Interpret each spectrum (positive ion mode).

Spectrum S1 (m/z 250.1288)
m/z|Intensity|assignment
74.0606|12.8|C3H8NO+
84.0450|10.2|C4H6NO+
96.0451|9.8|C5H6NO+
98.0606|16.4|C5H8NO+
126.0552|26.7|C6H8NO2+
138.0550|100.0|C7H8NO2+
140.0706|11.0|C7H10NO2+
158.0815|9.4|C7H12NO3+ loss of C3H8O3
168.0655|20.4|C8H10NO3+ loss of C2H10O3
204.1012|10.5|
Best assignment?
Likely formula C10H19NO6 ([M+H]+, ion C10H20NO6+). Class: Organooxygen compounds. Estimated probability 0.94. Observed at 1.0 min.

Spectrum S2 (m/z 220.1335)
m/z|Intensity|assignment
64.0165|6.2|
84.0450|7.3|C4H6NO+
110.0604|6.0|C6H8NO+
111.0440|5.1|C6H7O2+
126.0549|4.6|C6H8NO2+ loss of C7H10
128.0707|20.8|C6H10NO2+ loss of C7H8
146.0813|6.9|
170.0812|12.8|
188.0916|8.2|
220.1325|100.0|C13H18NO2+ precursor
Which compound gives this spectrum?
The ion is C13H18NO2+. Estimated probability 0.92. Observed at 1.1 min.

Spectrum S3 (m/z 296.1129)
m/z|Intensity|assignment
74.0970|45.0|C4H12N+
163.0391|28.7|C9H7O3+
204.1017|31.0|C12H14NO2+ loss of C2H4O4
232.0968|43.1|C13H14NO3+ loss of CH2O2 + H2O
250.1083|35.5|C13H16NO4+ loss of CH2O2
264.1249|32.2|
278.0653|38.0|
278.1024|100.0|C14H16NO5+ loss of H2O
278.1746|30.6|
296.1130|73.8|C14H18NO6+ precursor
Which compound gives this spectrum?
Likely formula C14H17NO6 ([M+H]+, ion C14H18NO6+). Estimated probability 0.92. Observed at 2.3 min.

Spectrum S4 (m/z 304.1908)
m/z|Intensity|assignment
57.0705|2.1|C4H9+
74.0971|17.5|C4H12N+
93.0703|1.5|C7H9+
121.1012|2.1|C9H13+
230.0831|1.6|
260.1640|3.9|
286.1471|1.9|
286.1802|4.7|C18H24NO2+ loss of H2O
286.2127|1.5|
304.1904|100.0|C18H26NO3+ precursor
Annotation?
The ion is C18H26NO3+. Estimated probability 0.98. Observed at 2.5 min.

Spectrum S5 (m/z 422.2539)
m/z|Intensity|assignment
74.0971|67.8|C4H12N+
111.0444|33.5|C6H7O2+
124.1121|12.3|C8H14N+
148.1118|18.7|C10H14N+
150.1279|32.8|C10H16N+
219.1966|11.4|C12H27O3+
344.2222|66.9|C21H30NO3+ loss of C2H6O3
362.2328|91.7|C21H32NO4+ loss of C2H4O2
404.2449|20.8|C23H34NO5+ loss of H2O
422.2569|100.0|C23H36NO6+ precursor
Which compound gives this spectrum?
The ion is C23H36NO6+. Estimated probability 1.00. Observed at 2.9 min.

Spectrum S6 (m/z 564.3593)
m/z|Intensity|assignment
74.0971|10.1|
87.0446|7.7|C4H7O2+
89.0602|100.0|C4H9O2+
107.0704|2.5|
131.0703|2.5|
133.0861|45.2|C6H13O3+
177.1119|8.4|C8H17O4+
217.2121|9.5|
What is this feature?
The ion is C24H54NO13+. Class: Organooxygen compounds. Estimated probability 1.00. Observed at 3.7 min.

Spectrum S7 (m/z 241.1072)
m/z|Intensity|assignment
58.0658|3.2|
121.0649|2.0|
135.0806|21.1|C9H11O+
139.0755|2.4|
149.0959|2.1|
163.0753|4.1|C10H11O2+ loss of C2H6O3
177.0908|3.7|
181.0860|100.0|C10H13O3+ loss of C2H4O2
195.1015|7.6|C11H15O3+ loss of CH2O2
218.2156|3.8|
Identity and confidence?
Likely formula C12H16O5 ([M+H]+, ion C12H17O5+). Estimated probability 0.90. Observed at 4.0 min.

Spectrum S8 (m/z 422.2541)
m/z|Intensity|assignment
57.0706|7.5|C4H9+
74.0971|75.4|C4H12N+
98.0969|16.7|C6H12N+
111.0445|9.5|C6H7O2+
124.1122|12.9|C8H14N+
168.1385|100.0|C10H18NO+
218.1330|8.1|
344.2220|21.0|C21H30NO3+ loss of C2H6O3
362.2311|9.0|
422.2523|34.0|C23H36NO6+ precursor
Identity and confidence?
The ion is C23H36NO6+. Estimated probability 0.97. Observed at 4.0 min.

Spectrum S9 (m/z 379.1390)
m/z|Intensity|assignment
73.0290|19.9|C3H5O2+
74.0970|26.7|
80.0550|19.9|
89.0602|100.0|C4H9O2+
102.0681|19.0|
133.0862|39.6|C6H13O3+
227.1067|17.2|C15H15O2+
287.1283|18.4|C17H19O4+ loss of C2H4O4
315.1230|20.4|C18H19O5+ loss of CH2O2 + H2O
379.1359|30.3|C19H23O8+ precursor
What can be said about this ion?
Likely formula C19H22O8 ([M+H]+, ion C19H23O8+). Estimated probability 0.88. Observed at 4.3 min.

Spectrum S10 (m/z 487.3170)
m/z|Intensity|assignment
57.0706|8.4|C4H9+
74.0970|72.5|C4H12N+
75.1004|12.1|
93.0703|11.4|C7H9+
121.1012|5.3|C9H13+
152.1069|21.2|C9H14NO+
303.2056|18.9|
321.2181|7.5|C18H29N2O3+
469.3052|43.5|
487.3167|100.0|C28H43N2O5+ precursor
Which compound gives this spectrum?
The ion is C28H43N2O5+. Estimated probability 0.98. Observed at 5.1 min.

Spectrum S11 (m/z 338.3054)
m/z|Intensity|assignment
57.0706|1.4|C4H9+
74.0970|18.3|C4H12N+
81.0704|2.0|C6H9+
84.0814|33.8|C5H10N+
107.0857|1.7|C8H11+
218.8555|2.6|
218.8815|2.3|
292.1605|1.4|
320.1533|2.3|
338.3055|100.0|C21H40NO2+ precursor
Which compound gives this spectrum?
The ion is C21H40NO2+. Estimated probability 0.97. Observed at 5.3 min.

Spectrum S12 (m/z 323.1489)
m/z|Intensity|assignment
69.0705|100.0|C5H9+
111.1171|58.7|C8H15+
145.1005|19.5|
171.1162|20.4|
199.1113|19.0|
213.1267|19.5|
217.1228|25.5|C14H17O2+
217.8960|24.4|
231.1371|21.5|
259.1321|26.3|
Annotation?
The ion is C17H23O6+. Estimated probability 0.99. Observed at 5.8 min.

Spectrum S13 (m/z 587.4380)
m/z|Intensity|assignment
74.0968|28.6|C4H12N+
114.0916|100.0|C6H12NO+
129.0912|8.3|C7H13O2+
146.1174|12.2|C7H16NO2+
241.1901|8.9|
242.1750|47.0|C13H24NO3+
259.2006|11.6|
355.2593|41.2|C19H35N2O4+
482.3217|9.6|
514.3463|21.5|
Annotation?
Likely formula C30H55N3O7 ([M+NH4]+, ion C30H59N4O7+). Estimated probability 0.94. Observed at 6.0 min.

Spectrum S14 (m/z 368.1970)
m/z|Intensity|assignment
57.0707|3.2|
58.0658|6.9|C3H8N+
74.0971|38.1|C4H12N+
181.0649|100.0|C13H9O+
223.9850|2.3|
238.1227|21.9|C16H16NO+
266.1175|27.8|C17H16NO2+
Best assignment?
Ion formula probably C21H26N3O3+. Estimated probability 0.80. Observed at 6.1 min.

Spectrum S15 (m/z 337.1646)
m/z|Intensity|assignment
59.0498|23.1|C3H7O+
74.0969|21.2|
97.0290|53.9|C5H5O2+
151.0757|38.1|C9H11O2+
189.1273|31.4|C13H17O+
203.1067|16.0|C13H15O2+
207.1378|16.3|C13H19O2+
217.1223|17.8|C14H17O2+
217.9509|27.2|
235.1327|100.0|C14H19O3+
Annotation?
The ion is C18H25O6+. Estimated probability 1.00. Observed at 6.8 min.

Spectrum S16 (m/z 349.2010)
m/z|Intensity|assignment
107.0861|18.5|C8H11+
119.0861|10.2|C9H11+
125.0962|26.1|C8H13O+
133.1012|9.3|C10H13+
147.0806|8.9|C10H11O+
161.0956|14.1|C11H13O+
187.1117|9.1|C13H15O+
207.1016|100.0|C12H15O3+
303.1603|9.5|C18H23O4+ loss of C2H6O
331.1913|27.7|C20H27O4+ loss of H2O
Annotation?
The ion is C20H29O5+. Estimated probability 1.00. Observed at 6.8 min.

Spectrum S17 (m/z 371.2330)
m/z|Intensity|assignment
57.0705|6.2|C4H9+
74.0970|79.0|C4H12N+
81.0704|2.9|
107.0856|3.1|
119.0857|3.1|
171.1152|2.8|
181.0648|100.0|C13H9O+
187.1103|2.8|
237.1294|2.8|
353.1737|4.3|
Annotation?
Ion formula probably C22H31N2O3+. Estimated probability 0.76. Observed at 8.1 min.

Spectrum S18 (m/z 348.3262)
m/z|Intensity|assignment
74.0971|11.3|C4H12N+
91.0548|3.3|
130.1591|7.6|C8H20N+
203.1436|5.8|
217.8066|4.1|
217.8322|10.8|
219.1744|100.0|C15H23O+
303.3244|2.3|
348.3246|4.0|C23H42NO+ precursor
Which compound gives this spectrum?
The ion is C23H42NO+. Class: Benzene and substituted derivatives. Estimated probability 1.00. Observed at 8.1 min.

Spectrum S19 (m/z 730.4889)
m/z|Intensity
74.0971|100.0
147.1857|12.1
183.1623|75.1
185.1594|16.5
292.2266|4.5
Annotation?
Not annotated. Observed at 8.4 min.

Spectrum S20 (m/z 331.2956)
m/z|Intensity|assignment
57.0706|12.9|C4H9+
74.0970|100.0|C4H12N+
119.0857|10.7|C9H11+
133.1012|9.0|C10H13+
197.1320|6.5|
211.1112|6.9|
267.1731|8.9|
271.1686|7.6|
285.1841|8.2|
313.1797|10.6|
Annotation?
The ion is C18H39N2O3+. Another ion of the same compound would help confirm this. Estimated probability 0.93. Observed at 8.5 min.

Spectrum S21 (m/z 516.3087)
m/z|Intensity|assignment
57.0705|13.8|C4H9+
60.0815|12.5|C3H10N+
74.0970|97.9|C4H12N+
86.0971|29.0|C5H12N+
104.1074|76.6|C5H14NO+
124.9999|8.9|C2H6O4P+
184.0735|100.0|C5H15NO4P+
307.8583|5.5|
What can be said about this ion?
[M+H]+ of LPC 18:4, C26H46NO7P (rule-based lipid annotation). The chain is known only by its carbons and double bonds. Observed at 9.0 min.

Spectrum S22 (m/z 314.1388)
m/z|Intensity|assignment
113.9058|3.9|
217.7749|27.6|
268.0969|100.0|C16H14NO3+ loss of C2H6O
286.1073|15.1|C16H16NO4+ loss of C2H4
Identity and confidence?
Coumarin 314, CCOC(=O)c1cc2cc3c4c(c2oc1=O)CCCN4CCC3; C18H19NO4, [M+H]+. No standard was run. Estimated probability 0.98. Observed at 9.1 min.
Possible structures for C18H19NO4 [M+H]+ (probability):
- Coumarin 314, CCOC(=O)c1cc2cc3c4c(c2oc1=O)CCCN4CCC3 0.98
- not listed 0.02

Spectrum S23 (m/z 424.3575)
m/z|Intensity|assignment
57.0706|11.9|C4H9+
59.0499|9.3|C3H7O+
74.0970|99.4|C4H12N+
93.0705|6.7|C7H9+
130.1591|12.0|C8H20N+
177.1291|5.9|
243.7635|6.2|
267.2212|5.4|
274.9252|5.2|
295.2057|100.0|C21H27O+
Which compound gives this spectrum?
The ion is C29H46NO+. Estimated probability 0.97. Observed at 9.2 min.
Possible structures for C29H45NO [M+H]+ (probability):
- CC(C)(C)c1cc(C(c2ccccc2)N(C(C)(C)C)C(C)(C)C)c(O)c(C(C)(C)C)c1 (in silico) 0.08
- 2,6-ditert-butyl-4-[(dibutylamino)-phenylmethyl]phenol, CCCCN(CCCC)C(c1ccccc1)c1cc(C(C)(C)C)c(O)c(C(C)(C)C)c1 0.06
- not listed 0.86

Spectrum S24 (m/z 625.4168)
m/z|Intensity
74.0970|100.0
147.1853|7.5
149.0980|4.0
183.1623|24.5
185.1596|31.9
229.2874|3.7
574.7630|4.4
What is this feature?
Unknown. Observed at 9.9 min.

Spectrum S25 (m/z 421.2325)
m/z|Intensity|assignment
120.9664|1.9|
141.0887|4.1|C6H14NaO2+
146.9818|67.6|C2H5NaO4P+
203.0445|13.8|C6H13NaO4P+
221.0549|25.9|C6H15NaO5P+
321.1438|57.0|C12H27NaO6P+
421.2325|100.0|C18H39NaO7P+ precursor
Best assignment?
Likely formula C18H39O7P ([M+Na]+, ion C18H39NaO7P+). Class: Organic phosphoric acids and derivatives. Estimated probability 1.00. Observed at 10.1 min.
Possible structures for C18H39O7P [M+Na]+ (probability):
- Tri(butoxyethyl)phosphate, CCCCOCCOP(=O)(OCCOCCCC)OCCOCCCC 0.17
- not listed 0.83

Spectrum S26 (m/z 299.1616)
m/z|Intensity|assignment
55.0550|40.3|C4H7+
57.0706|100.0|C4H9+ (piece *CCCC)
59.0499|6.0|C3H7O+
83.0862|21.6|C6H11+
98.9846|14.8|H4O4P+
101.0965|42.8|C6H13O+ (piece *CCOCCCC)
124.9999|3.6|
143.0104|10.8|C2H8O5P+
199.0731|25.5|C6H16O5P+ (piece *OP(=O)(O)OCCOCCCC)
299.1625|6.0|C12H28O6P+ precursor
Identity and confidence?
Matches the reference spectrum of Bis(2-butoxyethyl) hydrogen phosphate. Formula C12H27O6P, ion [M+H]+, structure CCCCOCCOP(=O)(O)OCCOCCCC. Observed at 10.1 min.

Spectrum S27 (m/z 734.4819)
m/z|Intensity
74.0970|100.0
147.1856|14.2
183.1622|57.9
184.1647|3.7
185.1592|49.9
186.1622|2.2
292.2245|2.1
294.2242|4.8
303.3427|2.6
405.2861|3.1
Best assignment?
No confident match or formula. Observed at 10.6 min.

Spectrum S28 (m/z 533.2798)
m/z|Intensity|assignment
74.0971|1.7|
80.9482|0.8|
303.3210|0.9|
357.1464|1.2|
419.1478|0.9|
433.1548|11.7|C28H21N2O3+
447.1710|2.2|C29H23N2O3+ loss of C6H14
448.1770|0.7|
477.2172|1.5|C31H29N2O3+ loss of C4H8
533.2780|100.0|C35H37N2O3+ precursor
What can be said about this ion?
[M+H]+ of C35H36N2O3. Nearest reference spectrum 2-Anilino-3-methyl-6-(dibutylamino)fluoran, c12cc(C)c(Nc3ccccc3)cc1C1(OC(=O)c3ccccc31)c1ccc(N(CCCC)CCCC)cc1O2; the fit is partial, so an isomer is as likely. (Organoheterocyclic compounds / Benzopyrans). Observed at 10.6 min.

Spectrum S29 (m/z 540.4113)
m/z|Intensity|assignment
57.0705|42.8|C4H9+
69.0704|3.6|
71.0862|32.9|C5H11+
73.0290|100.0|C3H5O2+
73.0653|7.3|C4H9O+
74.0971|39.9|
85.1017|19.2|C6H13+
89.0602|78.7|C4H9O2+
133.0860|32.1|C6H13O3+
177.1116|9.0|
Annotation?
The ion is C27H58NO9+. Class: Carboxylic acids and derivatives. Estimated probability 0.99. Observed at 10.7 min.

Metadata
Source given for the study: environmental samples
MS platform: Q Exactive
Setting: CTD cast seawater
Method: LC-MS/MS positive mode, Q Exactive
Material: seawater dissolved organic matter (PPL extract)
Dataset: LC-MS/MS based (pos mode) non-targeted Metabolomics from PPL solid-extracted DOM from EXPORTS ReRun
